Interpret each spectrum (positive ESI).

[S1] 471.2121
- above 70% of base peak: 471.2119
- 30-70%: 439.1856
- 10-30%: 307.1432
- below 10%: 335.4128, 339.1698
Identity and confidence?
Ion C25H31N2O7+, likely [M+H]+ of C25H30N2O7; structure open. Class: Strychnos alkaloids. Estimated probability 0.98. tR 2.5 min.
Fragment ions: 307.1432 C19H19N2O2+ | 339.1698 C20H23N2O3+ | 439.1856 C24H27N2O6+ | 471.2119 C25H31N2O7+ precursor
Possible structures for C25H30N2O7 [M+H]+ (probability): CC=C1CN2CCC34C(=C(C(=O)OC)C1CC23)Nc1c(OC2OCC(O)C(O)C2O)cccc14 0.16 | other 0.84

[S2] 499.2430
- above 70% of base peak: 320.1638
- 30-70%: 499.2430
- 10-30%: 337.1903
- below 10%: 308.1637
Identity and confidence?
Ion C27H35N2O7+, likely [M+H]+ of C27H34N2O7; structure open. Estimated probability 0.98. tR 3.2 min.
Fragment ions: 308.1637 C20H22NO2+ | 320.1638 C21H22NO2+ | 337.1903 C21H25N2O2+ | 499.2430 C27H35N2O7+ precursor

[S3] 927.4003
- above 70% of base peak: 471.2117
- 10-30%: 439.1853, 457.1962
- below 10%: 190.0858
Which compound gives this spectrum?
Not annotated. tR 3.8 min.

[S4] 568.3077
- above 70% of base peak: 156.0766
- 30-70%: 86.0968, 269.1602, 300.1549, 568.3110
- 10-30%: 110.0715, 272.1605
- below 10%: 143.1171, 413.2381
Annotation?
Ion C25H42N7O8+, likely [M+H]+ of C25H41N7O8; structure open. Class: Polypeptides. Estimated probability 0.97. tR 3.8 min.
Fragment ions: 86.0968 C5H12N+ | 110.0715 C5H8N3+ | 143.1171 C7H15N2O+ | 156.0766 C6H10N3O2+ | 272.1605 C12H22N3O4+ | 300.1549 C13H22N3O5+ | 568.3110 C25H42N7O8+ precursor

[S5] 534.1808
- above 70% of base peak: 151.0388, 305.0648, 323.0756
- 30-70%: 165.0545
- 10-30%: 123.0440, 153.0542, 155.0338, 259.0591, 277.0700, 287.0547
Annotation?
Ion C22H32NO14+, likely [M+NH4]+ of C22H28O14; structure open. Estimated probability 0.99. tR 3.8 min.
Fragment ions: 123.0440 C7H7O2+ | 151.0388 C8H7O3+ | 153.0542 C8H9O3+ | 155.0338 C7H7O4+ | 165.0545 C9H9O3+ | 259.0591 C14H11O5+ | 277.0700 C14H13O6+ | 287.0547 C15H11O6+ | 323.0756 C15H15O8+

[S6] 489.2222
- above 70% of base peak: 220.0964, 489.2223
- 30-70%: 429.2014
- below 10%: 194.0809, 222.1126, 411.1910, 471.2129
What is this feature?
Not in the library, but it fragments like Vindoline (CCC12C=CCN3CCC4(c5ccc(OC)cc5N(C)C4C(O)(C(=O)OC)C1OC(C)=O)C32) offset by +31.9898 = +O2. Ion C25H33N2O8+, neutral C25H32N2O8. Likely change: two more oxygens. The formula is firmer than the structure. tR 4.1 min.
Fragment ions: 194.0809 C10H12NO3+ | 220.0964 C12H14NO3+ | 222.1126 C12H16NO3+ | 411.1910 C23H27N2O5+ | 429.2014 C23H29N2O6+ | 471.2129 C25H31N2O7+ | 489.2223 C25H33N2O8+ precursor

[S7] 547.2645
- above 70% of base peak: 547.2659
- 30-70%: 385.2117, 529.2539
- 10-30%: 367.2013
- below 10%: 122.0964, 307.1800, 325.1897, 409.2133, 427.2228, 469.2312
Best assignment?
Ion C28H39N2O9+, likely [M+H]+ of C28H38N2O9; structure open. Estimated probability 0.96. tR 4.1 min.
Fragment ions: 122.0964 C8H12N+ | 307.1800 C20H23N2O+ | 325.1897 C20H25N2O2+ | 367.2013 C22H27N2O3+ | 385.2117 C22H29N2O4+ | 409.2133 C24H29N2O4+ | 427.2228 C24H31N2O5+ | 529.2539 C28H37N2O8+ | 547.2659 C28H39N2O9+ precursor

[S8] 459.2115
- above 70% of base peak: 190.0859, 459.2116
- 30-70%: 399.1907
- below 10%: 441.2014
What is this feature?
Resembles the [M+H]+ spectrum of Vindoline (CCC12C=CCN3CCC4(c5ccc(OC)cc5N(C)C4C(O)(C(=O)OC)C1OC(C)=O)C32, m/z 457.2333); the precursor differs by +O -CH2. That gives C24H30N2O7 ([M+H]+). The formula is firmer than the structure. tR 4.2 min.
Fragment ions: 190.0859 C11H12NO2+ | 399.1907 C22H27N2O5+ | 441.2014 C24H29N2O6+ | 459.2116 C24H31N2O7+ precursor

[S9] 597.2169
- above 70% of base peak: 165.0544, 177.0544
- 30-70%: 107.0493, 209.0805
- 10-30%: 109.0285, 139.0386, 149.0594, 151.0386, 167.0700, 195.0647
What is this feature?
The ion is C28H37O14+. Estimated probability 0.99. tR 4.3 min.
Fragment ions: 107.0493 C7H7O+ | 109.0285 C6H5O2+ | 139.0386 C7H7O3+ | 149.0594 C9H9O2+ | 151.0386 C8H7O3+ | 165.0544 C9H9O3+ | 167.0700 C9H11O3+ | 177.0544 C10H9O3+ | 195.0647 C10H11O4+ | 209.0805 C11H13O4+

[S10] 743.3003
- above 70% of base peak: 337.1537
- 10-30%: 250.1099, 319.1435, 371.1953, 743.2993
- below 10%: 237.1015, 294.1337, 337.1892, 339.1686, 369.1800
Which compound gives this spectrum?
No annotation. tR 4.4 min.

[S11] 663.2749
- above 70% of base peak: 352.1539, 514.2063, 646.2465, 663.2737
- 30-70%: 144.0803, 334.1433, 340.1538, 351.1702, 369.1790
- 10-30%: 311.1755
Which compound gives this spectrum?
Ion C32H43N2O13+, likely [M+H]+ of C32H42N2O13; structure open. Estimated probability 0.97. tR 4.5 min.
Fragment ions: 144.0803 C10H10N+ | 311.1755 C19H23N2O2+ | 334.1433 C21H20NO3+ | 340.1538 C20H22NO4+ | 351.1702 C21H23N2O3+ | 352.1539 C21H22NO4+ | 369.1790 C18H27NO7+• | 514.2063 C27H32NO9+ | 663.2737 C32H43N2O13+ precursor

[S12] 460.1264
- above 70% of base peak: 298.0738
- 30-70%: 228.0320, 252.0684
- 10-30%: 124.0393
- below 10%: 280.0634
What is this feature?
Ion C19H26NO10S+, likely [M+H]+ of C19H25NO10S; structure open. Class: Carboxylic acids and derivatives. Estimated probability 0.99. tR 4.6 min.
Fragment ions: 124.0393 C6H6NO2+ | 228.0320 C9H10NO4S+ | 252.0684 C12H14NO3S+ | 280.0634 C13H14NO4S+ | 298.0738 C13H16NO5S+
Possible structures for C19H25NO10S [M+H]+ (probability): C=CC1C(OC2OC(CO)C(O)C(O)C2O)OC=C2C(=O)N3C(CC21)SCC3C(=O)O (in silico) 0.22 | other 0.78

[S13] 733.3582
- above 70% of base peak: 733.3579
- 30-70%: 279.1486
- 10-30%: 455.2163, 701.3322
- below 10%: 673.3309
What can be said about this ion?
Unknown. tR 4.7 min.

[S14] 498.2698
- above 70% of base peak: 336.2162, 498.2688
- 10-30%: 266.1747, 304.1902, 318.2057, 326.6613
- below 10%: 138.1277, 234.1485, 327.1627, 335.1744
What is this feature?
Ion C25H40NO9+, likely [M+H]+ of C25H39NO9; structure open. Estimated probability 0.91. tR 5.0 min.
Fragment ions: 138.1277 C9H16N+ | 234.1485 C14H20NO2+ | 266.1747 C15H24NO3+ | 304.1902 C18H26NO3+ | 318.2057 C19H28NO3+ | 335.1744 C18H25NO5+• | 336.2162 C19H30NO4+ | 498.2688 C25H40NO9+ precursor
Possible structures for C25H39NO9 [M+H]+ (probability): C=CC1C(OC2OC(CO)C(O)C(O)C2O)OC=C(C(=O)OC)C1CC1NCCC2CCCCC21 (in silico) 0.18 | other 0.82

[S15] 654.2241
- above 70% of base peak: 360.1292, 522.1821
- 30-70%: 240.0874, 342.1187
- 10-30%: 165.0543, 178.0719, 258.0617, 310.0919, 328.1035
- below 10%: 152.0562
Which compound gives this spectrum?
Tentative composition C26H40NO18+. Estimated probability 0.51. tR 5.1 min.
Fragment ions: 152.0562 C4H10NO5+ | 165.0543 C9H9O3+ | 178.0719 C6H12NO5+ | 240.0874 C11H14NO5+ | 258.0617 C10H12NO7+ | 310.0919 C14H16NO7+ | 328.1035 C14H18NO8+ | 342.1187 C15H20NO8+ | 360.1292 C15H22NO9+ | 522.1821 C21H32NO14+

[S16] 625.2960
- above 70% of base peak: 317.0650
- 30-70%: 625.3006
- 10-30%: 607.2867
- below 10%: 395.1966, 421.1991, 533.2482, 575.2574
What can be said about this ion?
Ion C37H44F3O3S+; neutral C37H43F3O3S, RDBE 15; structure open. tR 5.1 min.
Fragment ions: 395.1966 C26H26F3+ | 533.2482 C34H36F3S+ | 575.2574 C36H38F3OS+ | 607.2867 C37H42F3O2S+ | 625.3006 C37H44F3O3S+ precursor

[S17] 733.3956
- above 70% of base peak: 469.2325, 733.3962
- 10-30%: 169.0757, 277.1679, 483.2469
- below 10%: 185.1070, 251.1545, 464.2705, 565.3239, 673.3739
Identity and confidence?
Ion C44H53N4O6+, likely [M+H]+ of C44H52N4O6; structure open. Estimated probability 0.93. tR 5.3 min.
Fragment ions: 169.0757 C11H9N2+ | 185.1070 C12H13N2+ | 251.1545 C17H19N2+ | 277.1679 C16H23NO3+• | 464.2705 C31H34N3O+ | 469.2325 C26H33N2O6+ | 483.2469 C27H35N2O6+ | 565.3239 C40H41N2O+ | 673.3739 C42H49N4O4+ | 733.3962 C44H53N4O6+ precursor

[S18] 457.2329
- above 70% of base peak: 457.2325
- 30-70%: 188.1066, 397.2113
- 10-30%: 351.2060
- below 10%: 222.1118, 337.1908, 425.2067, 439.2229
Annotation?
[M+H]+, C25H32N2O6, O=C(OC)C1(O)C(OC(C)=O)C2(CC)C=CCN3CCC4(c5ccc(OC)cc5N(C)C14)C32, Vindoline [level 2]. Belongs to Alkaloids and derivatives > Plumeran-type alkaloids. tR 5.4 min.
Fragment ions: 188.1066 C12H14NO+ | 222.1118 C12H16NO3+ | 337.1908 C21H25N2O2+ | 397.2113 C23H29N2O4+ | 439.2229 C25H31N2O5+ | 457.2325 C25H33N2O6+ precursor

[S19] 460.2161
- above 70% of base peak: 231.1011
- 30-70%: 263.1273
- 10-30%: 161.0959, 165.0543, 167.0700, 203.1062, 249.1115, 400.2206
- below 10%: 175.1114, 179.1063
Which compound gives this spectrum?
Ion C21H34NO10+, likely [M+NH4]+ of C21H30O10; structure open. Estimated probability 0.99. tR 5.4 min.
Fragment ions: 161.0959 C11H13O+ | 165.0543 C9H9O3+ | 167.0700 C9H11O3+ | 175.1114 C12H15O+ | 179.1063 C11H15O2+ | 203.1062 C13H15O2+ | 231.1011 C14H15O3+ | 249.1115 C14H17O4+ | 263.1273 C15H19O4+

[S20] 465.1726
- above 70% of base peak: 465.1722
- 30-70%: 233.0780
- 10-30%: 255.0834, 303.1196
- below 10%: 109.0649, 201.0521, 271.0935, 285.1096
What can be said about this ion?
Ion C21H30NaO10+, likely [M+Na]+ of C21H30O10; structure open. Class: Prenol lipids. Estimated probability 0.96. tR 5.5 min.
Fragment ions: 109.0649 C7H9O+ | 201.0521 C10H10NaO3+ | 233.0780 C11H14NaO4+ | 255.0834 C10H16NaO6+ | 271.0935 C14H16NaO4+ | 285.1096 C15H18NaO4+ | 303.1196 C15H20NaO5+ | 465.1722 C21H30NaO10+ precursor

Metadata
Organism: Catharanthus roseus
Acquired on: Orbitrap Fusion
Setting: botanical garden, adult live plants
Material: stem
Study: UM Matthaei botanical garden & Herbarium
